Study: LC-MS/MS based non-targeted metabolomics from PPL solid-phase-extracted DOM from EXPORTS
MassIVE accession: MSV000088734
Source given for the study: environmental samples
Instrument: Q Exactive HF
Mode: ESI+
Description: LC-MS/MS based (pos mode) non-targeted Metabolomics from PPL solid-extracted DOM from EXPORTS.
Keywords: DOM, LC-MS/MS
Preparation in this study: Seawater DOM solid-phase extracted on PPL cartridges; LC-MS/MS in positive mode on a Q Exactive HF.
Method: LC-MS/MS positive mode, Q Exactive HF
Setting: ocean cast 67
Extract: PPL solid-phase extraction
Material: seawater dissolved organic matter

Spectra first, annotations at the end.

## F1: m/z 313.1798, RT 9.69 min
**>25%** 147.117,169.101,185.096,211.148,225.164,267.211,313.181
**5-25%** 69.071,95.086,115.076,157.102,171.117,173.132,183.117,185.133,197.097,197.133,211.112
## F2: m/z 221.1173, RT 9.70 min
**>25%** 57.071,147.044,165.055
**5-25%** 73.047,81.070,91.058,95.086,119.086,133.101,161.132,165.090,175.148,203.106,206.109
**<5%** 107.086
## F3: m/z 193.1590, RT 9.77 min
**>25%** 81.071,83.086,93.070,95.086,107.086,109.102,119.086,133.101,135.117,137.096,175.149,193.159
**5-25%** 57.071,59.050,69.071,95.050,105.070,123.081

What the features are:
F1 (313.1798): The ion is C20H25O3+.
Peaks: m/z 69.071 C5H9+ | m/z 95.086 C7H11+ | m/z 115.076 C6H11O2+ (C14H14O lost) | m/z 147.117 C11H15+ (C9H10O3 lost) | m/z 157.102 C12H13+ (C8H12O3 lost) | m/z 169.101 C13H13+ (C7H12O3 lost) | m/z 171.117 C13H15+ (C7H10O3 lost) | m/z 173.132 C13H17+ (C7H8O3 lost) | m/z 183.117 C14H15+ (C6H10O3 lost) | m/z 185.096 C13H13O+ (C7H12O2 lost) | m/z 185.133 C14H17+ (C6H8O3 lost) | m/z 197.097 C14H13O+ (C6H12O2 lost) | m/z 197.133 C15H17+ (C5H8O3 lost) | m/z 211.112 C15H15O+ (C5H10O2 lost) | m/z 211.148 C16H19+ (C4H6O3 lost) | m/z 225.164 C17H21+ (C3H4O3 lost) | m/z 313.181 precursor
F2 (221.1173): C13H17O3+; most likely C13H16O3 as [M+H]+. No structure assigned. Likely class: Cinnamic acids and derivatives.
Chance of each structure for C13H16O3 [M+H]+: 3-(3-tert-butyl-4-hydroxyphenyl)prop-2-enoic acid, CC(C)(C)c1cc(C=CC(=O)O)ccc1O: 47% | 3-(4-butoxyphenyl)prop-2-enoic acid, CCCCOc1ccc(C=CC(=O)O)cc1: 6% | 3-(5-tert-butyl-2-hydroxyphenyl)prop-2-enoic acid, CC(C)(C)c1ccc(O)c(C=CC(=O)O)c1: 5% | 3-[4-(2-methylpropoxy)phenyl]prop-2-enoic acid, CC(C)COc1ccc(C=CC(=O)O)cc1: 4% | something else: 38%
Peaks: m/z 57.071 C4H9+ (C9H8O3 lost) | m/z 81.070 C6H9+ (C7H8O3 lost) | m/z 95.086 C7H11+ (C6H6O3 lost) | m/z 107.086 C8H11+ (C5H6O3 lost) | m/z 119.086 C9H11+ (C4H6O3 lost) | m/z 133.101 C10H13+ (C3H4O3 lost) | m/z 147.044 C9H7O2+ (C4H10O lost) | m/z 165.055 C9H9O3+ (C4H8 lost)
F3 (193.1590): C13H21O+; most likely C13H20O as [M+H]+. No structure assigned. (p = 0.80).
Chance of each structure for C13H20O [M+H]+: beta-ionone, CC(=O)C=CC1=C(C)CCCC1(C)C: 29% | 2-methyl-3-(2,6,6-trimethylcyclohex-2-en-1-yl)prop-2-enal, CC(C=O)=CC1C(C)=CCCC1(C)C: 4% | 3a,6-dimethyl-6a-propan-2-yl-3,4-dihydro-1H-pentalen-2-one, CC1=CCC2(C)CC(=O)CC12C(C)C: 4% | CC(C)=C1CCC2(C)CC(=O)CC12C: 3% | something else: 60%
Peaks: m/z 57.071 C4H9+ (C9H12O lost) | m/z 59.050 C3H7O+ (C10H14 lost) | m/z 69.071 C5H9+ (C8H12O lost) | m/z 81.071 C6H9+ (C7H12O lost) | m/z 83.086 C6H11+ (C7H10O lost) | m/z 93.070 C7H9+ (C6H12O lost) | m/z 95.050 C6H7O+ (C7H14 lost) | m/z 95.086 C7H11+ (C6H10O lost) | m/z 105.070 C8H9+ (C5H12O lost) | m/z 107.086 C8H11+ (C5H10O lost) | m/z 109.102 C8H13+ (C5H8O lost) | m/z 119.086 C9H11+ (C4H10O lost) | m/z 123.081 C8H11O+ (C5H10 lost) | m/z 133.101 C10H13+ (C3H8O lost) | m/z 135.117 C10H15+ (C3H6O lost) | m/z 137.096 C9H13O+ (C4H8 lost) | m/z 175.149 C13H19+ (H2O lost) | m/z 193.159 precursor
